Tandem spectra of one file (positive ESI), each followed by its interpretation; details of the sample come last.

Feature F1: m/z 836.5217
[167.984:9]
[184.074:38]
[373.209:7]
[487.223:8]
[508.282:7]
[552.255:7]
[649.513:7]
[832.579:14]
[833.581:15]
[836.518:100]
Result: Formula only (level 4): ion C49H75NO8P+; adduct uncertain. Retention time: 12.8 min.
Peak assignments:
836.518 = C49H75NO8P+ (precursor)
552.255 = C31H39NO6P+
508.282 = C27H43NO6P+
184.074 = C5H15NO4P+

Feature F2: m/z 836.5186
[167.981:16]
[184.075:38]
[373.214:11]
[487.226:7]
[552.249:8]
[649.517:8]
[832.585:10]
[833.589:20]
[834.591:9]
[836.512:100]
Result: Not annotated. Retention time: 12.8 min.

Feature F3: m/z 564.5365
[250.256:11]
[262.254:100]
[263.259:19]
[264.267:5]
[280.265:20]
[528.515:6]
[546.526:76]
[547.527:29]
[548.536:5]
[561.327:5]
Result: Likely formula C36H69NO3 ([M+H]+, ion C36H70NO3+). Estimated probability 1.00. Retention time: 12.2 min.
Peak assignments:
546.526 = C36H68NO2+ (H2O lost)
528.515 = C36H66NO+ (2 H2O lost)
280.265 = C18H34NO+
264.267 = C18H34N+
262.254 = C18H32N+
250.256 = C17H32N+

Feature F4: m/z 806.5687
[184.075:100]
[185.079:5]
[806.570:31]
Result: Lipid: PC 38:6 (C46H80NO8P, [M+H]+). Only the total of carbons and double bonds is known. Retention time: 12.2 min.

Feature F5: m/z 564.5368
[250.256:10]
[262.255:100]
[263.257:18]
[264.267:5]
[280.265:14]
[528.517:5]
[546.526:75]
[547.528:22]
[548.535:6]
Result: Likely formula C36H69NO3 ([M+H]+, ion C36H70NO3+). Estimated probability 1.00. Retention time: 12.2 min.
Peak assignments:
546.526 = C36H68NO2+ (H2O lost)
528.517 = C36H66NO+ (2 H2O lost)
280.265 = C18H34NO+
262.255 = C18H32N+
250.256 = C17H32N+

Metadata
Instrument: maXis
Study design: Metabolomics of a mouse model of autism induced by maternal immune stimulation (poly I:C) in pregnant mice, with offspring or dams carrying or not Streptococcus colonization. Many tissues and biofluids (feces, brain, liver, placenta, intestine, serum, urine) were sampled.
Sample metadata: run type: pooled QC
Project: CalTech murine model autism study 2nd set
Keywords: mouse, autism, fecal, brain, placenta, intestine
